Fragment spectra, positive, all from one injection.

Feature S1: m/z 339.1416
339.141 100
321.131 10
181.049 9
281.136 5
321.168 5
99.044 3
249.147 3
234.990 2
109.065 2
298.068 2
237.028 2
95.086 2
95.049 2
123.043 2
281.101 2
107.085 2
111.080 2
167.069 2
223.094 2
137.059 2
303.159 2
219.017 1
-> C15H24NaO7+; most likely C15H24O7 as [M+Na]+. No structure assigned. Estimated probability 0.95. Eluted at 159 s.
Fragment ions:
- 339.141 precursor
- 321.131 C15H22NaO6+ (loss of H2O)
- 281.136 C13H22NaO5+ (loss of C2H2O2)
- 249.147 C13H22NaO3+ (loss of C2H2O4)
- 223.094 C10H16NaO4+ (loss of C5H8O3)
- 181.049 C9H9O4+ (loss of C6H15NaO3)
- 167.069 C9H11O3+ (loss of C6H13NaO4)
- 137.059 C8H9O2+
- 111.080 C7H11O+
- 109.065 C7H9O+
- 107.085 C8H11+
- 99.044 C5H7O2+
- 95.086 C7H11+
- 95.049 C6H7O+

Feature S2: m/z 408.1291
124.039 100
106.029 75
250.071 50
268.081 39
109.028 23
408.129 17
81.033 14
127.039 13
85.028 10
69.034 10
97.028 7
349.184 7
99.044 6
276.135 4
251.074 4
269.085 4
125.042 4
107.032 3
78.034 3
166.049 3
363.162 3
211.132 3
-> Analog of Poliothrysoside (O=C(OCC1OC(Oc2ccc(O)cc2CO)C(O)C(O)C1O)c1ccccc1); mass difference +0.9952, +N -CH. Likely C19H21NO9, observed as [M+H]+. Treat the relationship as a lead only. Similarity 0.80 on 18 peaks. Eluted at 160 s.
Fragment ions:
- 408.129 precursor
- 268.081 C12H14NO6+ (loss of C7H8O3)
- 250.071 C12H12NO5+ (loss of C7H10O4)
- 166.049 C8H8NO3+
- 127.039 C6H7O3+
- 124.039 C6H6NO2+
- 109.028 C6H5O2+
- 106.029 C6H4NO+
- 97.028 C5H5O2+
- 85.028 C4H5O2+
- 81.033 C5H5O+
- 78.034 C5H4N+

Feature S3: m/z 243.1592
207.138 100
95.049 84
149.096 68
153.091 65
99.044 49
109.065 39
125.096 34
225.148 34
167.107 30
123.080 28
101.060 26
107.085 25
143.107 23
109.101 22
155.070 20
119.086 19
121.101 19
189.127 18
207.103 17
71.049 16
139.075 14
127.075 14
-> C13H23O4+; most likely C13H22O4 as [M+H]+. No structure assigned. Estimated probability 0.93. Eluted at 160 s.
Fragment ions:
- 225.148 C13H21O3+ (loss of H2O)
- 207.138 C13H19O2+ (loss of 2 H2O)
- 189.127 C13H17O+ (loss of 3 H2O)
- 167.107 C10H15O2+ (loss of C3H8O2)
- 155.070 C8H11O3+ (loss of C5H12O)
- 153.091 C9H13O2+ (loss of C4H10O2)
- 149.096 C10H13O+ (loss of C3H10O3)
- 143.107 C8H15O2+ (loss of C5H8O2)
- 139.075 C8H11O2+ (loss of C5H12O2)
- 127.075 C7H11O2+ (loss of C6H12O2)
- 119.086 C9H11+ (loss of C4H12O4)
- 109.101 C8H13+ (loss of C5H10O4)
- 109.065 C7H9O+ (loss of C6H14O3)
- 107.085 C8H11+ (loss of C5H12O4)
- 101.060 C5H9O2+ (loss of C8H14O2)
- 99.044 C5H7O2+ (loss of C8H16O2)
- 95.049 C6H7O+ (loss of C7H16O3)
- 71.049 C4H7O+ (loss of C9H16O3)

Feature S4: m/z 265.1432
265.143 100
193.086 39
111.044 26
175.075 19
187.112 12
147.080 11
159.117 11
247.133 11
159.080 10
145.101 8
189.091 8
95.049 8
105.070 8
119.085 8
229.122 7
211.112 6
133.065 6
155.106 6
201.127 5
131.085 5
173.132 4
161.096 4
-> Composition C15H21O4+; not identified further. Estimated probability 1.00. Eluted at 160 s.
Fragment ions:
- 265.143 precursor
- 247.133 C15H19O3+ (loss of H2O)
- 229.122 C15H17O2+ (loss of 2 H2O)
- 211.112 C15H15O+ (loss of 3 H2O)
- 201.127 C14H17O+ (loss of CH2O2 + H2O)
- 193.086 C11H13O3+ (loss of C4H8O)
- 189.091 C12H13O2+ (loss of C3H8O2)
- 187.112 C13H15O+ (loss of C2H6O3)
- 175.075 C11H11O2+ (loss of C4H10O2)
- 173.132 C13H17+ (loss of C2H4O4)
- 161.096 C11H13O+ (loss of C4H8O3)
- 159.117 C12H15+ (loss of C3H6O4)
- 159.080 C11H11O+ (loss of C4H10O3)
- 155.106 C9H15O2+ (loss of C6H6O2)
- 147.080 C10H11O+ (loss of C5H10O3)
- 145.101 C11H13+ (loss of C4H8O4)
- 133.065 C9H9O+ (loss of C6H12O3)
- 131.085 C10H11+ (loss of C5H10O4)
- 119.085 C9H11+ (loss of C6H10O4)
- 111.044 C6H7O2+ (loss of C9H14O2)
- 105.070 C8H9+ (loss of C7H12O4)
- 95.049 C6H7O+ (loss of C9H14O3)

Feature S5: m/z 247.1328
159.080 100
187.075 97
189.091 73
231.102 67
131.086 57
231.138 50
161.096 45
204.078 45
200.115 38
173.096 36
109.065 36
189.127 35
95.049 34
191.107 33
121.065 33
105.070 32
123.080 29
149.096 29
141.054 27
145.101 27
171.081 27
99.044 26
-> Composition C15H19O3+; not identified further. Estimated probability 1.00. Eluted at 161 s.
Fragment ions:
- 231.102 C14H15O3+ (loss of CH4)
- 204.078 C12H12O3+•
- 191.107 C12H15O2+ (loss of C3H4O)
- 189.127 C13H17O+ (loss of C2H2O2)
- 189.091 C12H13O2+ (loss of C3H6O)
- 187.075 C12H11O2+ (loss of C3H8O)
- 173.096 C12H13O+ (loss of C3H6O2)
- 171.081 C12H11O+ (loss of C3H8O2)
- 161.096 C11H13O+ (loss of C4H6O2)
- 159.080 C11H11O+ (loss of C4H8O2)
- 149.096 C10H13O+ (loss of C5H6O2)
- 145.101 C11H13+ (loss of C4H6O3)
- 141.054 C7H9O3+ (loss of C8H10)
- 131.086 C10H11+ (loss of C5H8O3)
- 121.065 C8H9O+ (loss of C7H10O2)
- 109.065 C7H9O+ (loss of C8H10O2)
- 105.070 C8H9+ (loss of C7H10O3)
- 99.044 C5H7O2+ (loss of C10H12O)
- 95.049 C6H7O+ (loss of C9H12O2)

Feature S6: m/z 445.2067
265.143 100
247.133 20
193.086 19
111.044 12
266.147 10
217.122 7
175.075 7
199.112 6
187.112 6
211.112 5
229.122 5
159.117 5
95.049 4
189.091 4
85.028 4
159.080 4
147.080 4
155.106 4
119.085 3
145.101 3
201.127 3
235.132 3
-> Level 2: C21H32O10 | [M+H]+ | CC(C=CC1(O)C2(C)COC1(C)CC(OC1OC(CO)C(O)C(O)C1O)C2)=CC(=O)O A positional isomer or stereoisomer could give the same spectrum. Compound class: Prenol lipids. Eluted at 162 s.
Fragment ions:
- 265.143 C15H21O4+ (loss of C6H12O6)
- 247.133 C15H19O3+ (loss of C6H14O7)
- 229.122 C15H17O2+
- 217.122 C14H17O2+
- 211.112 C15H15O+
- 201.127 C14H17O+
- 199.112 C14H15O+
- 193.086 C11H13O3+
- 189.091 C12H13O2+
- 187.112 C13H15O+
- 175.075 C11H11O2+
- 159.117 C12H15+
- 159.080 C11H11O+
- 147.080 C10H11O+
- 145.101 C11H13+
- 119.085 C9H11+
- 111.044 C6H7O2+
- 95.049 C6H7O+
- 85.028 C4H5O2+

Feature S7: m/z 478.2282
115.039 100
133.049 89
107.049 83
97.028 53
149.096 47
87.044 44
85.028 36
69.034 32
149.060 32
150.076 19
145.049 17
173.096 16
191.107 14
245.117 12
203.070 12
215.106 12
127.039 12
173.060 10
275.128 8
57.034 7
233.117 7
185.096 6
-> C21H32O11, [M+NH4]+, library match (level 2). SMILES C1(OC(C)CCc2ccc(O)cc2)OC(COC2OCC(O)(CO)C2O)C(O)C(O)C1O No standard was run, so an isomer is possible. Compound class: Lipids and lipid-like molecules / Fatty Acyls. Eluted at 165 s.
Fragment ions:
- 245.117 C15H17O3+
- 233.117 C14H17O3+
- 215.106 C14H15O2+
- 203.070 C12H11O3+
- 191.107 C12H15O2+
- 185.096 C13H13O+
- 173.096 C12H13O+
- 173.060 C11H9O2+
- 150.076 C5H12NO4+
- 149.096 C10H13O+
- 149.060 C9H9O2+
- 145.049 C6H9O4+
- 133.049 C5H9O4+
- 127.039 C6H7O3+
- 115.039 C5H7O3+
- 107.049 C7H7O+
- 97.028 C5H5O2+
- 87.044 C4H7O2+
- 85.028 C4H5O2+
- 69.034 C4H5O+
- 57.034 C3H5O+

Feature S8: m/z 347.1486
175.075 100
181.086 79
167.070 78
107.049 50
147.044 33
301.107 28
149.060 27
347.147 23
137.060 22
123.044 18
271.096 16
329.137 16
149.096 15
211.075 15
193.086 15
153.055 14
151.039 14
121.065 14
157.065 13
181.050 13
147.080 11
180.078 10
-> Composition C19H23O6+; not identified further. Estimated probability 1.00. Eluted at 165 s.
Fragment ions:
- 347.147 precursor
- 329.137 C19H21O5+ (loss of H2O)
- 301.107 C17H17O5+ (loss of C2H6O)
- 271.096 C16H15O4+ (loss of C3H8O2)
- 211.075 C14H11O2+ (loss of C5H12O4)
- 193.086 C11H13O3+ (loss of C8H10O3)
- 181.086 C10H13O3+ (loss of C9H10O3)
- 181.050 C9H9O4+ (loss of C10H14O2)
- 180.078 C10H12O3+•
- 175.075 C11H11O2+ (loss of C8H12O4)
- 167.070 C9H11O3+ (loss of C10H12O3)
- 157.065 C11H9O+ (loss of C8H14O5)
- 153.055 C8H9O3+ (loss of C11H14O3)
- 151.039 C8H7O3+ (loss of C11H16O3)
- 149.096 C10H13O+ (loss of C9H10O5)
- 149.060 C9H9O2+ (loss of C10H14O4)
- 147.080 C10H11O+
- 147.044 C9H7O2+
- 137.060 C8H9O2+
- 123.044 C7H7O2+
- 121.065 C8H9O+
- 107.049 C7H7O+

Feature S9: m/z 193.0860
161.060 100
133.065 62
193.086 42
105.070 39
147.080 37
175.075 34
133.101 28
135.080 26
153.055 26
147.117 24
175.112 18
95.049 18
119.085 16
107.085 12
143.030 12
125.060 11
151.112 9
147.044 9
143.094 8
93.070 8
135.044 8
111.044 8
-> Composition C11H13O3+; not identified further. Estimated probability 1.00. May be an in-source fragment of S6. Eluted at 165 s.
Fragment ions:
- 193.086 precursor
- 175.075 C11H11O2+ (loss of H2O)
- 161.060 C10H9O2+ (loss of CH4O)
- 153.055 C8H9O3+ (loss of C3H4)
- 147.080 C10H11O+ (loss of CH2O2)
- 147.044 C9H7O2+ (loss of C2H6O)
- 135.080 C9H11O+ (loss of C2H2O2)
- 135.044 C8H7O2+ (loss of C3H6O)
- 133.065 C9H9O+ (loss of C2H4O2)
- 125.060 C7H9O2+ (loss of C4H4O)
- 119.085 C9H11+ (loss of C2H2O3)
- 111.044 C6H7O2+ (loss of C5H6O)
- 107.085 C8H11+ (loss of C3H2O3)
- 105.070 C8H9+ (loss of C3H4O3)
- 95.049 C6H7O+ (loss of C5H6O2)
- 93.070 C7H9+ (loss of C4H4O3)

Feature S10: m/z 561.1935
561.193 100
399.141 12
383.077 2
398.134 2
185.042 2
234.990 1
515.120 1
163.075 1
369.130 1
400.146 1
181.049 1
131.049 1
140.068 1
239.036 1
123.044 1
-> C26H34NaO12+; most likely C26H34O12 as [M+Na]+. No structure assigned. Estimated probability 0.94. Eluted at 166 s.
Fragment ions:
- 561.193 precursor
- 399.141 C20H24NaO7+ (loss of C6H10O5)
- 398.134 C20H23NaO7+•
- 369.130 C19H22NaO6+ (loss of C7H12O6)
- 239.036 C5H12NaO9+
- 185.042 C6H10NaO5+
- 181.049 C9H9O4+
- 163.075 C10H11O2+
- 131.049 C9H7O+
- 123.044 C7H7O2+

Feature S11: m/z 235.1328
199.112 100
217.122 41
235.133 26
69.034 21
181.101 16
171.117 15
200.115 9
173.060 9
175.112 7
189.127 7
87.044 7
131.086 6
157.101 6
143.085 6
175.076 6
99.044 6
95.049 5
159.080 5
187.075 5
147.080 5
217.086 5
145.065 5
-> Composition C14H19O3+; not identified further. Estimated probability 1.00. Eluted at 166 s.
Fragment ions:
- 235.133 precursor
- 217.122 C14H17O2+ (loss of H2O)
- 199.112 C14H15O+ (loss of 2 H2O)
- 189.127 C13H17O+ (loss of CH2O2)
- 187.075 C12H11O2+ (loss of C2H8O)
- 181.101 C14H13+ (loss of 3 H2O)
- 175.112 C12H15O+ (loss of C2H4O2)
- 175.076 C11H11O2+ (loss of C3H8O)
- 173.060 C11H9O2+ (loss of C3H10O)
- 171.117 C13H15+ (loss of CH2O2 + H2O)
- 159.080 C11H11O+ (loss of C3H8O2)
- 157.101 C12H13+ (loss of C2H6O3)
- 147.080 C10H11O+ (loss of C4H8O2)
- 145.065 C10H9O+ (loss of C4H10O2)
- 143.085 C11H11+ (loss of C3H8O3)
- 131.086 C10H11+ (loss of C4H8O3)
- 99.044 C5H7O2+ (loss of C9H12O)
- 95.049 C6H7O+ (loss of C8H12O2)
- 87.044 C4H7O2+ (loss of C10H12O)
- 69.034 C4H5O+ (loss of C10H14O2)

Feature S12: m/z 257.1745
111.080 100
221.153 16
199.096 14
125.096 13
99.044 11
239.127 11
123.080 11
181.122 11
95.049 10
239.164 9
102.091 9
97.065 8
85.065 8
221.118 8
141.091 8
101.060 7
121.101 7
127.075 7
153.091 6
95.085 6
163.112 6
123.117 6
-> Composition C14H25O4+; not identified further. Estimated probability 0.99. Eluted at 166 s.
Fragment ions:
- 239.164 C14H23O3+ (loss of H2O)
- 221.153 C14H21O2+ (loss of 2 H2O)
- 199.096 C10H15O4+ (loss of C4H10)
- 181.122 C11H17O2+ (loss of C3H8O2)
- 163.112 C11H15O+ (loss of C3H10O3)
- 153.091 C9H13O2+ (loss of C5H12O2)
- 141.091 C8H13O2+ (loss of C6H12O2)
- 127.075 C7H11O2+ (loss of C7H14O2)
- 123.117 C9H15+ (loss of C5H10O4)
- 111.080 C7H11O+ (loss of C7H14O3)
- 101.060 C5H9O2+ (loss of C9H16O2)
- 99.044 C5H7O2+ (loss of C9H18O2)
- 97.065 C6H9O+ (loss of C8H16O3)
- 95.085 C7H11+ (loss of C7H14O4)
- 95.049 C6H7O+ (loss of C8H18O3)
- 85.065 C5H9O+ (loss of C9H16O3)

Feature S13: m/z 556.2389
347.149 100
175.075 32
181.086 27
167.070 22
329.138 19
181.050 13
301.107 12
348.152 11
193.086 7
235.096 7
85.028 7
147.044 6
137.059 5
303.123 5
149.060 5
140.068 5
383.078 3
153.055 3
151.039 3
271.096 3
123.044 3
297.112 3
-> C26H38NO12+; most likely C26H34O12 as [M+NH4]+. No structure assigned. Class: 2-arylbenzofuran flavonoids. Estimated probability 0.99. Eluted at 166 s.
Fragment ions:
- 347.149 C19H23O6+
- 329.138 C19H21O5+
- 303.123 C17H19O5+
- 301.107 C17H17O5+
- 235.096 C13H15O4+
- 193.086 C11H13O3+
- 181.086 C10H13O3+
- 181.050 C9H9O4+
- 175.075 C11H11O2+
- 167.070 C9H11O3+
- 149.060 C9H9O2+
- 147.044 C9H7O2+
- 137.059 C8H9O2+
- 85.028 C4H5O2+

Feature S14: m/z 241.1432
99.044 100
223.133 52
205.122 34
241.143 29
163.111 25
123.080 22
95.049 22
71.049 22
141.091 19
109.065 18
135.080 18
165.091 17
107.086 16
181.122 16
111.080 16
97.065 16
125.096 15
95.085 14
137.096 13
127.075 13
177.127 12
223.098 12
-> Composition C13H21O4+; not identified further. Estimated probability 0.99. Eluted at 167 s.
Ranked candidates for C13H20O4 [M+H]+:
- 10% tridecane-2,5,8,11-tetrone, CCC(=O)CCC(=O)CCC(=O)CCC(C)=O
- 6% tridecane-2,5,8,12-tetrone, CC(=O)CCCC(=O)CCC(=O)CCC(C)=O
- 6% tridecane-2,5,9,12-tetrone, CC(=O)CCC(=O)CCCC(=O)CCC(C)=O
- 78% other
Fragment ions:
- 241.143 precursor
- 223.133 C13H19O3+ (loss of H2O)
- 205.122 C13H17O2+ (loss of 2 H2O)
- 181.122 C11H17O2+ (loss of C2H4O2)
- 177.127 C12H17O+ (loss of CH2O2 + H2O)
- 165.091 C10H13O2+ (loss of C3H8O2)
- 163.111 C11H15O+ (loss of C2H6O3)
- 141.091 C8H13O2+ (loss of C5H8O2)
- 137.096 C9H13O+ (loss of C4H8O3)
- 135.080 C9H11O+ (loss of C4H10O3)
- 127.075 C7H11O2+ (loss of C6H10O2)
- 111.080 C7H11O+ (loss of C6H10O3)
- 109.065 C7H9O+ (loss of C6H12O3)
- 107.086 C8H11+ (loss of C5H10O4)
- 99.044 C5H7O2+ (loss of C8H14O2)
- 97.065 C6H9O+ (loss of C7H12O3)
- 95.085 C7H11+ (loss of C6H10O4)
- 95.049 C6H7O+ (loss of C7H14O3)
- 71.049 C4H7O+ (loss of C9H14O3)

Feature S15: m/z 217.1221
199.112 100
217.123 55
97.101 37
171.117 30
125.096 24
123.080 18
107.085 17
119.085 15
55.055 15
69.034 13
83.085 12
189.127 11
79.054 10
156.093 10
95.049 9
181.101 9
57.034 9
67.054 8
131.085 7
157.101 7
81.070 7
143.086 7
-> Composition C14H17O2+; not identified further. Estimated probability 0.99. Co-elutes with S11, which gives this ion as a fragment: possibly formed in the source. Eluted at 167 s.
Fragment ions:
- 217.123 precursor
- 199.112 C14H15O+ (loss of H2O)
- 189.127 C13H17O+ (loss of CO)
- 181.101 C14H13+ (loss of 2 H2O)
- 171.117 C13H15+ (loss of CH2O2)
- 157.101 C12H13+ (loss of C2H4O2)
- 156.093 C12H12+•
- 143.086 C11H11+ (loss of C3H6O2)
- 131.085 C10H11+ (loss of C4H6O2)
- 119.085 C9H11+ (loss of C5H6O2)
- 107.085 C8H11+ (loss of C6H6O2)
- 97.101 C7H13+ (loss of C7H4O2)
- 95.049 C6H7O+ (loss of C8H10O)
- 83.085 C6H11+ (loss of C8H6O2)
- 81.070 C6H9+ (loss of C8H8O2)
- 79.054 C6H7+ (loss of C8H10O2)
- 69.034 C4H5O+ (loss of C10H12O)
- 67.054 C5H7+ (loss of C9H10O2)
- 57.034 C3H5O+ (loss of C11H12O)
- 55.055 C4H7+ (loss of C10H10O2)

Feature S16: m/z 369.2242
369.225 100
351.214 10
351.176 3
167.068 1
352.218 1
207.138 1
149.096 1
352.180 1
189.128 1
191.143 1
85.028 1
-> C18H34NaO6+; most likely C18H34O6 as [M+Na]+. No structure assigned. Estimated probability 0.97. Eluted at 168 s.
Ranked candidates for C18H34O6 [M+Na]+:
- 14% Phloionic acid, O=C(O)CCCCCCCC(O)C(O)CCCCCCCC(=O)O
- 3% 13-(2,3-dihydroxycyclopentyl)-6,7-dihydroxytridecanoic acid, O=C(O)CCCCC(O)C(O)CCCCCCC1CCC(O)C1O
- 83% other
Fragment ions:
- 369.225 precursor
- 351.214 C18H32NaO5+ (loss of H2O)
- 191.143 C13H19O+ (loss of C5H15NaO5)
- 189.128 C13H17O+ (loss of C5H17NaO5)
- 167.068 C7H12NaO3+
- 149.096 C10H13O+
- 85.028 C4H5O2+

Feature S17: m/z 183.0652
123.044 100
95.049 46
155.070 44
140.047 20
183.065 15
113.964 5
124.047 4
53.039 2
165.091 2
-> Neutral formula C9H10O4 ([M+H]+); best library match Syringaldehyde, SMILES COc1cc(C=O)cc(OC)c1O. Class: Phenols. Eluted at 169 s.
Fragment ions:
- 183.065 precursor
- 155.070 C8H11O3+ (loss of CO)
- 140.047 C7H8O3+•
- 123.044 C7H7O2+ (loss of C2H4O2)
- 95.049 C6H7O+ (loss of C3H4O3)
- 53.039 C4H5+ (loss of C5H6O4)

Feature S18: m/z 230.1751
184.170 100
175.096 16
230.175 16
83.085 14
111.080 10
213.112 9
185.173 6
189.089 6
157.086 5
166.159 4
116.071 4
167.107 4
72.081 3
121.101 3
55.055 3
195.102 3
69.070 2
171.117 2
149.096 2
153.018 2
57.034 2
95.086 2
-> C12H24NO3+; most likely C12H23NO3 as [M+H]+. No structure assigned. Class: Carboxylic acids and derivatives. Estimated probability 0.97. Eluted at 170 s.
Fragment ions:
- 230.175 precursor
- 184.170 C11H22NO+ (loss of CH2O2)
- 166.159 C11H20N+ (loss of CH2O2 + H2O)
- 157.086 C8H13O3+ (loss of C4H11N)
- 116.071 C5H10NO2+ (loss of C7H14O)
- 111.080 C7H11O+ (loss of C5H13NO2)
- 83.085 C6H11+ (loss of C6H13NO3)

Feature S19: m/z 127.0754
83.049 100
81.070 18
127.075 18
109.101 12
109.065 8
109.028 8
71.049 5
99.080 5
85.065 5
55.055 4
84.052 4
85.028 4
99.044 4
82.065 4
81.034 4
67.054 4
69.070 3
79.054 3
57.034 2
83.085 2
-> Composition C7H11O2+; not identified further. Estimated probability 1.00. Eluted at 170 s.
Fragment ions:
- 127.075 precursor
- 109.065 C7H9O+ (loss of H2O)
- 99.080 C6H11O+ (loss of CO)
- 99.044 C5H7O2+ (loss of C2H4)
- 85.065 C5H9O+ (loss of C2H2O)
- 85.028 C4H5O2+ (loss of C3H6)
- 83.049 C5H7O+ (loss of C2H4O)
- 81.070 C6H9+ (loss of CH2O2)
- 71.049 C4H7O+ (loss of C3H4O)
- 55.055 C4H7+ (loss of C3H4O2)

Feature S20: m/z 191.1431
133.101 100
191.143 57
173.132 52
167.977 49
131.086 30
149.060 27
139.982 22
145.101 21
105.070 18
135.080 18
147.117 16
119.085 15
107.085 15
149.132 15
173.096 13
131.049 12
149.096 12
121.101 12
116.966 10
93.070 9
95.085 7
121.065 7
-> Composition C13H19O+; not identified further. Estimated probability 1.00. Eluted at 172 s.
Fragment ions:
- 191.143 precursor
- 173.132 C13H17+ (loss of H2O)
- 149.132 C11H17+ (loss of C2H2O)
- 149.096 C10H13O+ (loss of C3H6)
- 147.117 C11H15+ (loss of C2H4O)
- 145.101 C11H13+ (loss of C2H6O)
- 135.080 C9H11O+ (loss of C4H8)
- 133.101 C10H13+ (loss of C3H6O)
- 131.086 C10H11+ (loss of C3H8O)
- 121.065 C8H9O+ (loss of C5H10)
- 119.085 C9H11+ (loss of C4H8O)
- 107.085 C8H11+ (loss of C5H8O)
- 105.070 C8H9+ (loss of C5H10O)
- 95.085 C7H11+ (loss of C6H8O)
- 93.070 C7H9+ (loss of C6H10O)

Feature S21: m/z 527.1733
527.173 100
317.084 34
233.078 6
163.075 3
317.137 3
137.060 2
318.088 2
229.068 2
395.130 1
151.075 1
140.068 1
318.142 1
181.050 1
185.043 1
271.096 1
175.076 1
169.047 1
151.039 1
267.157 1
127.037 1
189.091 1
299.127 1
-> C22H32NaO13+; most likely C22H32O13 as [M+Na]+. No structure assigned. Estimated probability 0.99. Eluted at 172 s.
Ranked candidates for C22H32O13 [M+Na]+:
- 18% COc1cc(C=CCO)cc(OC)c1OC1OC(COC2OCC(O)(CO)C2O)C(O)C(O)C1O
- 82% other
Fragment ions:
- 527.173 precursor
- 395.130 C17H24NaO9+ (loss of C5H8O4)
- 317.137 C16H22NaO5+
- 317.084 C11H18NaO9+
- 233.078 C11H14NaO4+
- 229.068 C8H14NaO6+
- 163.075 C10H11O2+
- 151.075 C9H11O2+
- 137.060 C8H9O2+

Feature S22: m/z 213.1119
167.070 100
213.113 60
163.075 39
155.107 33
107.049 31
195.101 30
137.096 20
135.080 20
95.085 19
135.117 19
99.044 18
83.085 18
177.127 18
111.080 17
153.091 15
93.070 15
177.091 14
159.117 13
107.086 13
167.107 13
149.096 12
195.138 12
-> Composition C11H17O4+; not identified further. Estimated probability 1.00. Eluted at 173 s.
Fragment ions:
- 213.113 precursor
- 195.101 C11H15O3+ (loss of H2O)
- 177.091 C11H13O2+ (loss of 2 H2O)
- 167.107 C10H15O2+ (loss of CH2O2)
- 167.070 C9H11O3+ (loss of C2H6O)
- 163.075 C10H11O2+ (loss of CH6O2)
- 155.107 C9H15O2+ (loss of C2H2O2)
- 153.091 C9H13O2+ (loss of C2H4O2)
- 149.096 C10H13O+ (loss of CH2O2 + H2O)
- 137.096 C9H13O+ (loss of C2H4O3)
- 135.117 C10H15+ (loss of CH2O4)
- 135.080 C9H11O+ (loss of C2H6O3)
- 111.080 C7H11O+ (loss of C4H6O3)
- 107.086 C8H11+ (loss of C3H6O4)
- 107.049 C7H7O+ (loss of C4H10O3)
- 99.044 C5H7O2+ (loss of C6H10O2)
- 95.085 C7H11+ (loss of C4H6O4)
- 93.070 C7H9+ (loss of C4H8O4)
- 83.085 C6H11+ (loss of C5H6O4)

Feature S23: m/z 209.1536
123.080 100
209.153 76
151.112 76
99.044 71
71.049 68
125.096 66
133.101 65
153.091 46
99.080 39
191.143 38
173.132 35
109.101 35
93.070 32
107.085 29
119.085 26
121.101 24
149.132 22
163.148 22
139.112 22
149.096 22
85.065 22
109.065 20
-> Composition C13H21O2+; not identified further. Estimated probability 1.00. Eluted at 175 s.
Fragment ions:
- 209.153 precursor
- 191.143 C13H19O+ (loss of H2O)
- 173.132 C13H17+ (loss of 2 H2O)
- 163.148 C12H19+ (loss of CH2O2)
- 153.091 C9H13O2+ (loss of C4H8)
- 151.112 C10H15O+ (loss of C3H6O)
- 149.132 C11H17+ (loss of C2H4O2)
- 149.096 C10H13O+ (loss of C3H8O)
- 139.112 C9H15O+ (loss of C4H6O)
- 133.101 C10H13+ (loss of C3H8O2)
- 119.085 C9H11+ (loss of C4H10O2)
- 109.101 C8H13+ (loss of C5H8O2)
- 109.065 C7H9O+ (loss of C6H12O)
- 107.085 C8H11+ (loss of C5H10O2)
- 99.080 C6H11O+ (loss of C7H10O)
- 99.044 C5H7O2+ (loss of C8H14)
- 93.070 C7H9+ (loss of C6H12O2)
- 85.065 C5H9O+ (loss of C8H12O)
- 71.049 C4H7O+ (loss of C9H14O)

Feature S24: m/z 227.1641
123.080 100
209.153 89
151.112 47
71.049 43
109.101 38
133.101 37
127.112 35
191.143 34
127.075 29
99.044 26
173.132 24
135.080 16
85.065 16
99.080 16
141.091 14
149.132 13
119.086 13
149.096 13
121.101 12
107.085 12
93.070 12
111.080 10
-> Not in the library, but it fragments like 7-methylidene-10-oxo-4-propan-2-ylundec-5-enoic acid (C=C(C=CC(CCC(=O)O)C(C)C)CCC(C)=O) offset by -26.0157 = -C2H2. So [M+H]+ of C13H22O3. The formula is firmer than the structure. Eluted at 177 s.
Fragment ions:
- 209.153 C13H21O2+ (loss of H2O)
- 191.143 C13H19O+ (loss of 2 H2O)
- 173.132 C13H17+ (loss of 3 H2O)
- 151.112 C10H15O+ (loss of C3H8O2)
- 149.132 C11H17+ (loss of C2H6O3)
- 149.096 C10H13O+ (loss of C3H10O2)
- 141.091 C8H13O2+ (loss of C5H10O)
- 133.101 C10H13+ (loss of C3H10O3)
- 127.112 C8H15O+ (loss of C5H8O2)
- 127.075 C7H11O2+ (loss of C6H12O)
- 119.086 C9H11+ (loss of C4H12O3)
- 111.080 C7H11O+ (loss of C6H12O2)
- 109.101 C8H13+ (loss of C5H10O3)
- 107.085 C8H11+ (loss of C5H12O3)
- 99.044 C5H7O2+ (loss of C8H16O)
- 93.070 C7H9+ (loss of C6H14O3)
- 85.065 C5H9O+ (loss of C8H14O2)
- 71.049 C4H7O+ (loss of C9H16O2)

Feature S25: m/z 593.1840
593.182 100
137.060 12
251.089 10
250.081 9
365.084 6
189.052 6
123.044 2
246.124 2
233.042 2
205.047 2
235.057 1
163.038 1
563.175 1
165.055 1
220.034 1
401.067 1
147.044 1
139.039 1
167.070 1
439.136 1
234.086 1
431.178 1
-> C26H34NaO14+; most likely C26H34O14 as [M+Na]+. No structure assigned. Class: Tannins. Estimated probability 0.98. Eluted at 177 s.
Ranked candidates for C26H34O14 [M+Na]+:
- 15% COc1cc(C(=O)OCC2OC(Oc3c(OC)cc(CC(O)CO)cc3OC)C(O)C(O)C2O)cc(OC)c1O (in silico)
- 85% other
Fragment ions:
- 593.182 precursor
- 563.175 C25H32NaO13+ (loss of CH2O)
- 439.136 C22H24NaO8+ (loss of C4H10O6)
- 365.084 C15H18NaO9+
- 251.089 C11H16NaO5+
- 250.081 C11H15NaO5+•
- 246.124 C15H18O3+•
- 235.057 C10H12NaO5+
- 233.042 C10H10NaO5+
- 205.047 C9H10NaO4+
- 189.052 C9H10NaO3+
- 167.070 C9H11O3+
- 165.055 C9H9O3+
- 163.038 C9H7O3+
- 147.044 C9H7O2+
- 139.039 C7H7O3+
- 137.060 C8H9O2+
- 123.044 C7H7O2+

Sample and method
Instrument: Q Exactive
Run type: blank
Method: C18 positive ESI Q Exactive Plus
Dataset: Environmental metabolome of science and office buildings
